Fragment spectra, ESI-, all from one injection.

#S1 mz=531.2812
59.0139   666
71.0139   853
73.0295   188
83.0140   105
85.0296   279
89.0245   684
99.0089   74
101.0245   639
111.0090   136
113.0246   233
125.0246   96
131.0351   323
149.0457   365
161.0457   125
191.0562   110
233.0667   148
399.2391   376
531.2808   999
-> The ion is C26H43O11-. Class: Prenol lipids. Confidence 0.99. CE 27.5.
Peak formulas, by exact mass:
59.0139: C2H3O2-
71.0139: C3H3O2-
73.0295: C3H5O2-
83.0140: C4H3O2-
85.0296: C4H5O2-
89.0245: C3H5O3-
99.0089: C4H3O3-
101.0245: C4H5O3-
111.0090: C5H3O3-
113.0246: C5H5O3-
125.0246: C6H5O3-
131.0351: C5H7O4-
149.0457: C5H9O5-
161.0457: C6H9O5-
191.0562: C7H11O6-
233.0667: C9H13O7-
399.2391: C21H35O7-
531.2808: C26H43O11- precursor

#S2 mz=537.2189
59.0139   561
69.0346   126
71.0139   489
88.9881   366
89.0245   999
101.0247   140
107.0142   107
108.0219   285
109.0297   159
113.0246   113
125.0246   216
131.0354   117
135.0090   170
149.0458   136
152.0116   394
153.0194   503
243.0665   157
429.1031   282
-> Tentative composition C23H37O14-. Confidence 0.59. CE 27.5.
Peak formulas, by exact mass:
59.0139: C2H3O2-
69.0346: C4H5O-
71.0139: C3H3O2-
88.9881: C2HO4-
89.0245: C3H5O3-
101.0247: C4H5O3-
108.0219: C6H4O2-•
109.0297: C6H5O2-
113.0246: C5H5O3-
125.0246: C6H5O3-
131.0354: C5H7O4-
149.0458: C5H9O5-
152.0116: C7H4O4-•
153.0194: C7H5O4-
243.0665: C14H11O4-

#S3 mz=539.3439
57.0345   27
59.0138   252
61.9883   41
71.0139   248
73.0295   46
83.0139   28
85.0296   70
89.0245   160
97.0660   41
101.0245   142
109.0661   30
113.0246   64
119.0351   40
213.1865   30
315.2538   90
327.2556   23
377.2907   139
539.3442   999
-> The ion is C26H51O11-. Class: Fatty Acyls. Confidence 0.97. CE 27.5.
Peak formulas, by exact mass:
57.0345: C3H5O-
59.0138: C2H3O2-
71.0139: C3H3O2-
73.0295: C3H5O2-
83.0139: C4H3O2-
85.0296: C4H5O2-
89.0245: C3H5O3-
97.0660: C6H9O-
101.0245: C4H5O3-
109.0661: C7H9O-
113.0246: C5H5O3-
119.0351: C4H7O4-
213.1865: C13H25O2-
315.2538: C18H35O4-
327.2556: C19H35O4-
377.2907: C20H41O6-
539.3442: C26H51O11- precursor

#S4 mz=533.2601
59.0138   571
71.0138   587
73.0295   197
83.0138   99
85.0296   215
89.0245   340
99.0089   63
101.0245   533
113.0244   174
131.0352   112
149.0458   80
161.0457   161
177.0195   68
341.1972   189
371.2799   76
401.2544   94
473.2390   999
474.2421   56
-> The ion is C25H41O12-. Confidence 1.00. CE 27.5.
Peak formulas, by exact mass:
59.0138: C2H3O2-
71.0138: C3H3O2-
73.0295: C3H5O2-
83.0138: C4H3O2-
85.0296: C4H5O2-
89.0245: C3H5O3-
99.0089: C4H3O3-
101.0245: C4H5O3-
113.0244: C5H5O3-
131.0352: C5H7O4-
149.0458: C5H9O5-
161.0457: C6H9O5-
177.0195: C9H5O4-
341.1972: C18H29O6-
401.2544: C21H37O7-
473.2390: C23H37O10- loss of C2H4O2

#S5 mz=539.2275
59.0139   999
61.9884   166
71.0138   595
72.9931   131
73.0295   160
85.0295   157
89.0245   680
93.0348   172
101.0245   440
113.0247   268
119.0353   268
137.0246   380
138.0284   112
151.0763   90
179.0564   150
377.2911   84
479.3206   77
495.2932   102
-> Tentative composition C24H40ClO11-. Confidence 0.51. CE 27.5.
Peak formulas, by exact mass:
59.0139: C2H3O2-
71.0138: C3H3O2-
72.9931: C2HO3-
73.0295: C3H5O2-
85.0295: C4H5O2-
89.0245: C3H5O3-
93.0348: C6H5O-
101.0245: C4H5O3-
113.0247: C5H5O3-
119.0353: C4H7O4-
137.0246: C7H5O3-
151.0763: C9H11O2-
179.0564: C6H11O6-

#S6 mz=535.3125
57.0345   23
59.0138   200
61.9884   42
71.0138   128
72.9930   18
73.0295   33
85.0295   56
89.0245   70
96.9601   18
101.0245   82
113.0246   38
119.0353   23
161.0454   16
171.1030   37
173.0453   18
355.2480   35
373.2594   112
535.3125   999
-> The ion is C26H47O11-. Confidence 0.99. CE 27.5.
Peak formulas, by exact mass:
57.0345: C3H5O-
59.0138: C2H3O2-
71.0138: C3H3O2-
72.9930: C2HO3-
73.0295: C3H5O2-
85.0295: C4H5O2-
89.0245: C3H5O3-
101.0245: C4H5O3-
113.0246: C5H5O3-
119.0353: C4H7O4-
161.0454: C6H9O5-
171.1030: C9H15O3-
173.0453: C7H9O5-
373.2594: C20H37O6-
535.3125: C26H47O11- precursor

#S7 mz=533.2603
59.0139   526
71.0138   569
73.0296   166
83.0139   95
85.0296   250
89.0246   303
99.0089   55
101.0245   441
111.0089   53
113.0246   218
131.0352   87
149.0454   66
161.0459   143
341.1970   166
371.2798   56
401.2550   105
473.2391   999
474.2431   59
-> The ion is C25H41O12-. Confidence 1.00. CE 27.5.
Peak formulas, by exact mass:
59.0139: C2H3O2-
71.0138: C3H3O2-
73.0296: C3H5O2-
83.0139: C4H3O2-
85.0296: C4H5O2-
89.0246: C3H5O3-
99.0089: C4H3O3-
101.0245: C4H5O3-
111.0089: C5H3O3-
113.0246: C5H5O3-
131.0352: C5H7O4-
149.0454: C5H9O5-
161.0459: C6H9O5-
341.1970: C18H29O6-
401.2550: C21H37O7-
473.2391: C23H37O10- loss of C2H4O2

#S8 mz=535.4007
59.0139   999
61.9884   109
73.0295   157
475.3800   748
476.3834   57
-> The ion is C32H55O6-. Confidence 0.95. CE 27.5.
Peak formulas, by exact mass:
59.0139: C2H3O2-
73.0295: C3H5O2-
475.3800: C30H51O4- loss of C2H4O2

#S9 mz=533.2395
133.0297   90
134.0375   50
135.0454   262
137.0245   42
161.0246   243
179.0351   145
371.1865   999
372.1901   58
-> The ion is C28H37O10-. Confidence 0.98. CE 27.5.
Peak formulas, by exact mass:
133.0297: C8H5O2-
135.0454: C8H7O2-
137.0245: C7H5O3-
161.0246: C9H5O3-
179.0351: C9H7O4-
371.1865: C22H27O5-

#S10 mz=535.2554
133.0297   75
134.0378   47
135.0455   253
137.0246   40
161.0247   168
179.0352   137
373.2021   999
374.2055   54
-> Likely formula C28H40O10 ([M-H]-, ion C28H39O10-). Confidence 0.80. CE 27.5.
Peak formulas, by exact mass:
133.0297: C8H5O2-
135.0455: C8H7O2-
137.0246: C7H5O3-
161.0247: C9H5O3-
179.0352: C9H7O4-
373.2021: C22H29O5-

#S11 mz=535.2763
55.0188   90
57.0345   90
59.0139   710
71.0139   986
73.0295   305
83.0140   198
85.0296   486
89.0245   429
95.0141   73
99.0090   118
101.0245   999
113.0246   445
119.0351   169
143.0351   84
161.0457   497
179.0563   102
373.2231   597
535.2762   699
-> The ion is C25H43O12-. Confidence 1.00. CE 27.5.
Peak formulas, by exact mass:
55.0188: C3H3O-
57.0345: C3H5O-
59.0139: C2H3O2-
71.0139: C3H3O2-
73.0295: C3H5O2-
83.0140: C4H3O2-
85.0296: C4H5O2-
89.0245: C3H5O3-
95.0141: C5H3O2-
99.0090: C4H3O3-
101.0245: C4H5O3-
113.0246: C5H5O3-
119.0351: C4H7O4-
143.0351: C6H7O4-
161.0457: C6H9O5-
179.0563: C6H11O6-
373.2231: C19H33O7-
535.2762: C25H43O12- precursor

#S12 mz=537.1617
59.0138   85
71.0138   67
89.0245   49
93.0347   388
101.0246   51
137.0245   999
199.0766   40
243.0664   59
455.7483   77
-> Likely formula C25H30O13 ([M-H]-, ion C25H29O13-). Confidence 0.98. CE 27.5.
Peak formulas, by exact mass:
59.0138: C2H3O2-
71.0138: C3H3O2-
89.0245: C3H5O3-
93.0347: C6H5O-
101.0246: C4H5O3-
137.0245: C7H5O3-
199.0766: C13H11O2-
243.0664: C14H11O4-

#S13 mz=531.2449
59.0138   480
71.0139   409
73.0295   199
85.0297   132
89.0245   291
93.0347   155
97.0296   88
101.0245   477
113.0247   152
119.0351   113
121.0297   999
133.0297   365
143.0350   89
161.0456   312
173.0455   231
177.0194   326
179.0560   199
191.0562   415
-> Tentative composition C25H39O12-. Confidence 0.85. CE 27.5.
Peak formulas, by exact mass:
59.0138: C2H3O2-
71.0139: C3H3O2-
73.0295: C3H5O2-
85.0297: C4H5O2-
89.0245: C3H5O3-
93.0347: C6H5O-
97.0296: C5H5O2-
101.0245: C4H5O3-
113.0247: C5H5O3-
119.0351: C4H7O4-
121.0297: C7H5O2-
133.0297: C8H5O2-
143.0350: C6H7O4-
161.0456: C6H9O5-
173.0455: C7H9O5-
177.0194: C9H5O4-
179.0560: C6H11O6-
191.0562: C7H11O6-

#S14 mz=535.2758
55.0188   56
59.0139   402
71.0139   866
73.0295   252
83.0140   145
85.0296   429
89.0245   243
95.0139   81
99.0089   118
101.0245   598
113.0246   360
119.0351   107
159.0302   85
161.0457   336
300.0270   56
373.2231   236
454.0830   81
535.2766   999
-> The ion is C25H43O12-. Confidence 1.00. CE 27.5.
Peak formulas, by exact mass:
55.0188: C3H3O-
59.0139: C2H3O2-
71.0139: C3H3O2-
73.0295: C3H5O2-
83.0140: C4H3O2-
85.0296: C4H5O2-
89.0245: C3H5O3-
95.0139: C5H3O2-
99.0089: C4H3O3-
101.0245: C4H5O3-
113.0246: C5H5O3-
119.0351: C4H7O4-
159.0302: C6H7O5-
161.0457: C6H9O5-
373.2231: C19H33O7-
535.2766: C25H43O12- precursor

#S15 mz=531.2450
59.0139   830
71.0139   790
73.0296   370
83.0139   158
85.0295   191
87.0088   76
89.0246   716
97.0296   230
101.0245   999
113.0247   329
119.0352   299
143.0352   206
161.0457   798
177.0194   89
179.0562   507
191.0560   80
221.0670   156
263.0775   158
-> The ion is C25H39O12-. Confidence 0.99. CE 27.5.
Peak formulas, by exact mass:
59.0139: C2H3O2-
71.0139: C3H3O2-
73.0296: C3H5O2-
83.0139: C4H3O2-
85.0295: C4H5O2-
87.0088: C3H3O3-
89.0246: C3H5O3-
97.0296: C5H5O2-
101.0245: C4H5O3-
113.0247: C5H5O3-
119.0352: C4H7O4-
143.0352: C6H7O4-
161.0457: C6H9O5-
177.0194: C9H5O4-
179.0562: C6H11O6-
191.0560: C7H11O6-
221.0670: C8H13O7-
263.0775: C10H15O8-

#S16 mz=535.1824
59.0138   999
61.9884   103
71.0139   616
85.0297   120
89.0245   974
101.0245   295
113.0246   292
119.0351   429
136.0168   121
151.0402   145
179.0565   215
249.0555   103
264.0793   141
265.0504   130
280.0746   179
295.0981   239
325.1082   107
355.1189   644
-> The ion is C26H31O12-. Confidence 1.00. CE 27.5.
Peak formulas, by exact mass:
59.0138: C2H3O2-
71.0139: C3H3O2-
85.0297: C4H5O2-
89.0245: C3H5O3-
101.0245: C4H5O3-
113.0246: C5H5O3-
119.0351: C4H7O4-
136.0168: C7H4O3-•
151.0402: C8H7O3-
179.0565: C6H11O6-
249.0555: C16H9O3-
264.0793: C17H12O3-•
265.0504: C16H9O4-
280.0746: C17H12O4-•
295.0981: C18H15O4-
325.1082: C19H17O5-
355.1189: C20H19O6-

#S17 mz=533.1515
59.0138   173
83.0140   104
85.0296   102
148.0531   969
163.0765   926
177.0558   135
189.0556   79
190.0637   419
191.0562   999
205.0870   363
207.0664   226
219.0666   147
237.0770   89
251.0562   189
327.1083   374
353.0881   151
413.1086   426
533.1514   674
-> The ion is C22H29O15-. Confidence 0.98. CE 27.5.
Peak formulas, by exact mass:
59.0138: C2H3O2-
83.0140: C4H3O2-
85.0296: C4H5O2-
148.0531: C9H8O2-•
163.0765: C10H11O2-
177.0558: C10H9O3-
189.0556: C11H9O3-
190.0637: C11H10O3-•
191.0562: C7H11O6-
205.0870: C12H13O3-
207.0664: C11H11O4-
219.0666: C12H11O4-
237.0770: C12H13O5-
251.0562: C12H11O6-
327.1083: C15H19O8-
353.0881: C16H17O9-
413.1086: C18H21O11-
533.1514: C22H29O15- precursor

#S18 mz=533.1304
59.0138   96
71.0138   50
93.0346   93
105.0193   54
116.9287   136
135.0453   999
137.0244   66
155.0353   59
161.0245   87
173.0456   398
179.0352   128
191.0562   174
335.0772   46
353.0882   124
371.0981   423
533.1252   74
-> Level 3: related to the [M-H]- ion of 3,4-di-O-caffeoylquinic acid, O=C(C=Cc1ccc(O)c(O)c1)OC1CC(O)(C(=O)O)CC(O)C1OC(=O)C=Cc1ccc(O)c(O)c1, with +H2O (+18.0106 Da). Ion formula C25H25O13-. Likely change: water added: a hydrated form, or a less dehydrated ion of the same compound. The formula is firmer than the structure. CE 27.5.
Peak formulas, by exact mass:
59.0138: C2H3O2-
71.0138: C3H3O2-
93.0346: C6H5O-
105.0193: C3H5O4-
135.0453: C8H7O2-
137.0244: C7H5O3-
155.0353: C7H7O4-
161.0245: C9H5O3-
173.0456: C7H9O5-
179.0352: C9H7O4-
191.0562: C7H11O6-
335.0772: C16H15O8-
353.0882: C16H17O9-
371.0981: C16H19O10-
533.1252: C25H25O13- precursor

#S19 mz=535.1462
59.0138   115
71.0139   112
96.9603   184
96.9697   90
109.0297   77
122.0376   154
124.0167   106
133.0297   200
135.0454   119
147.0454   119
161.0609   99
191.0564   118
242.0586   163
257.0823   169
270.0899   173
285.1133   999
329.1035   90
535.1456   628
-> Likely formula C25H28O13 ([M-H]-, ion C25H27O13-). Confidence 0.99. CE 27.5.
Peak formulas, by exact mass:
59.0138: C2H3O2-
71.0139: C3H3O2-
109.0297: C6H5O2-
122.0376: C7H6O2-•
124.0167: C6H4O3-•
133.0297: C8H5O2-
135.0454: C8H7O2-
147.0454: C9H7O2-
161.0609: C10H9O2-
191.0564: C7H11O6-
242.0586: C14H10O4-•
257.0823: C15H13O4-
270.0899: C16H14O4-•
285.1133: C17H17O4-
329.1035: C18H17O6-
535.1456: C25H27O13- precursor

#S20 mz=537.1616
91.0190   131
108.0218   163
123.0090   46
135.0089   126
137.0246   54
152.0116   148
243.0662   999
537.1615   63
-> Likely formula C25H30O13 ([M-H]-, ion C25H29O13-). Confidence 1.00. CE 27.5.
Peak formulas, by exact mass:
108.0218: C6H4O2-•
137.0246: C7H5O3-
152.0116: C7H4O4-•
243.0662: C14H11O4-
537.1615: C25H29O13- precursor

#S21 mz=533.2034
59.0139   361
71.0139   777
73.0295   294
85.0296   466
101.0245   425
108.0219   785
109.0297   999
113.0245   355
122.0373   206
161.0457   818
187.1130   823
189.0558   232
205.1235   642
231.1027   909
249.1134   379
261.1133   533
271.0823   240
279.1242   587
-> Tentative composition C27H33O11-. Confidence 0.84. CE 27.5.
Peak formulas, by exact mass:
59.0139: C2H3O2-
71.0139: C3H3O2-
73.0295: C3H5O2-
85.0296: C4H5O2-
101.0245: C4H5O3-
108.0219: C6H4O2-•
109.0297: C6H5O2-
113.0245: C5H5O3-
122.0373: C7H6O2-•
161.0457: C6H9O5-
187.1130: C13H15O-
189.0558: C11H9O3-
205.1235: C13H17O2-
231.1027: C14H15O3-
249.1134: C14H17O4-
261.1133: C15H17O4-
271.0823: C12H15O7-
279.1242: C15H19O5-

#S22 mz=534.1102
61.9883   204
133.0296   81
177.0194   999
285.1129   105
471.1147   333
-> No confident match or formula. CE 27.5.

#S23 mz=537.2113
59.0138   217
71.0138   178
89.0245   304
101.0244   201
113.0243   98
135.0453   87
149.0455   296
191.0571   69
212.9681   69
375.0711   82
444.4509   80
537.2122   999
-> Likely formula C24H38O11 ([M+Cl]-, ion C24H38ClO11-). Confidence 0.92. CE 27.5.
Peak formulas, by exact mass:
59.0138: C2H3O2-
71.0138: C3H3O2-
89.0245: C3H5O3-
101.0244: C4H5O3-
113.0243: C5H5O3-
135.0453: C8H7O2-
149.0455: C5H9O5-
191.0571: C7H11O6-
375.0711: C12H20ClO11-
537.2122: C24H38ClO11- precursor
Ranked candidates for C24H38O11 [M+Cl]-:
CC(=O)C=CC1=C(C)CC(OC2OC(COC3OCC(O)(CO)C3O)C(O)C(O)C2O)CC1(C)C 38%
3-Oxo-alpha-ionol 9-[apiosyl-(1->6)-glucoside], CC1=CC(=O)CC(C)(C)C1C=CC(C)OC1OC(COC2OCC(O)(CO)C2O)C(O)C(O)C1O 7%
other 55%

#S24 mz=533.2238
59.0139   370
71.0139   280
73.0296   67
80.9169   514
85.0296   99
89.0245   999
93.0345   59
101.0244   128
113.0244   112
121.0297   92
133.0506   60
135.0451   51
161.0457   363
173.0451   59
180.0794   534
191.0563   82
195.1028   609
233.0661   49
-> Tentative composition C24H37O13-. Confidence 0.80. CE 27.5.
Peak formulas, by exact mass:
59.0139: C2H3O2-
71.0139: C3H3O2-
73.0296: C3H5O2-
85.0296: C4H5O2-
89.0245: C3H5O3-
93.0345: C6H5O-
101.0244: C4H5O3-
113.0244: C5H5O3-
121.0297: C7H5O2-
133.0506: C5H9O4-
135.0451: C8H7O2-
161.0457: C6H9O5-
173.0451: C7H9O5-
180.0794: C10H12O3-•
191.0563: C7H11O6-
195.1028: C11H15O3-

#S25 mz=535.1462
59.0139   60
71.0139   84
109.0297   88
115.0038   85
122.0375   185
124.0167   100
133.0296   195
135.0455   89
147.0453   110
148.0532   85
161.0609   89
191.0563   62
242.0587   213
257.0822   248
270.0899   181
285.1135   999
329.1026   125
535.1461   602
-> Likely formula C25H28O13 ([M-H]-, ion C25H27O13-). Confidence 0.99. CE 27.5.
Peak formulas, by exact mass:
59.0139: C2H3O2-
71.0139: C3H3O2-
109.0297: C6H5O2-
115.0038: C4H3O4-
122.0375: C7H6O2-•
124.0167: C6H4O3-•
133.0296: C8H5O2-
135.0455: C8H7O2-
147.0453: C9H7O2-
161.0609: C10H9O2-
191.0563: C7H11O6-
242.0587: C14H10O4-•
257.0822: C15H13O4-
270.0899: C16H14O4-•
285.1135: C17H17O4-
535.1461: C25H27O13- precursor

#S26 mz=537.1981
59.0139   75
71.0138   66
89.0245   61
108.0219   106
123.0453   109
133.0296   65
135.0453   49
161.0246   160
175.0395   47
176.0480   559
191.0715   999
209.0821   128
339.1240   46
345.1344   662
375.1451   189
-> Likely formula C26H34O12 ([M-H]-, ion C26H33O12-). Confidence 1.00. CE 27.5.
Peak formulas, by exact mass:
59.0139: C2H3O2-
71.0138: C3H3O2-
89.0245: C3H5O3-
108.0219: C6H4O2-•
123.0453: C7H7O2-
133.0296: C8H5O2-
135.0453: C8H7O2-
161.0246: C9H5O3-
175.0395: C10H7O3-
176.0480: C10H8O3-•
191.0715: C11H11O3-
209.0821: C11H13O4-
339.1240: C20H19O5-
345.1344: C19H21O6-
375.1451: C20H23O7-
Ranked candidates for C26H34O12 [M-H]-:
Olivil 4'-O-glucoside, COc1cc(C2OCC(O)(Cc3ccc(OC4OC(CO)C(O)C(O)C4O)c(OC)c3)C2CO)ccc1O 6%
COc1cc(CC2COC(c3ccc(O)c(OC)c3)C2(O)COC2OC(CO)C(O)C(O)C2O)ccc1O (in silico) 5%
COc1cc(C2OCC(Cc3ccc(OC4OC(CO)C(O)C(O)C4O)c(OC)c3)C2(O)CO)ccc1O 3%
COc1cc(CC(COC2OC(CO)C(O)C(O)C2O)C(CO)C(=O)c2ccc(O)c(OC)c2)ccc1O 3%
other 83%

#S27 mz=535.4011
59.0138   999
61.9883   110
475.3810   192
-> The ion is C32H55O6-. Confidence 0.95. CE 27.5.
Peak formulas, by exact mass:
59.0138: C2H3O2-
475.3810: C30H51O4- loss of C2H4O2

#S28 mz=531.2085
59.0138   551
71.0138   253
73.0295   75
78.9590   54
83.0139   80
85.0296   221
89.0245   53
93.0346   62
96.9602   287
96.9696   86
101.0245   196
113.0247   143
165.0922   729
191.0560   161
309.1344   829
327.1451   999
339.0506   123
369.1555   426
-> Likely formula C24H36O13 ([M-H]-, ion C24H35O13-). Confidence 0.99. CE 27.5.
Peak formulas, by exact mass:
59.0138: C2H3O2-
71.0138: C3H3O2-
73.0295: C3H5O2-
83.0139: C4H3O2-
85.0296: C4H5O2-
89.0245: C3H5O3-
93.0346: C6H5O-
101.0245: C4H5O3-
113.0247: C5H5O3-
165.0922: C10H13O2-
191.0560: C7H11O6-
309.1344: C16H21O6-
327.1451: C16H23O7-
369.1555: C18H25O8-

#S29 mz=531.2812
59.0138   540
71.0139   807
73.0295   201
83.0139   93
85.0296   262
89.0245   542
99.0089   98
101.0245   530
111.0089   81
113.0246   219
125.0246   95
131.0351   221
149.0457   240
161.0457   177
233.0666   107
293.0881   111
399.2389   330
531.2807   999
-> The ion is C26H43O11-. Class: Prenol lipids. Confidence 0.99. CE 27.5.
Peak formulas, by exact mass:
59.0138: C2H3O2-
71.0139: C3H3O2-
73.0295: C3H5O2-
83.0139: C4H3O2-
85.0296: C4H5O2-
89.0245: C3H5O3-
99.0089: C4H3O3-
101.0245: C4H5O3-
111.0089: C5H3O3-
113.0246: C5H5O3-
125.0246: C6H5O3-
131.0351: C5H7O4-
149.0457: C5H9O5-
161.0457: C6H9O5-
233.0666: C9H13O7-
293.0881: C11H17O9-
399.2389: C21H35O7-
531.2807: C26H43O11- precursor

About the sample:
Study organism: Ilex latifolia
Mass spectrometer: Q Exactive
Study: Reference metabolome of Ilex latifolia, several tissues, redundant spectra removed
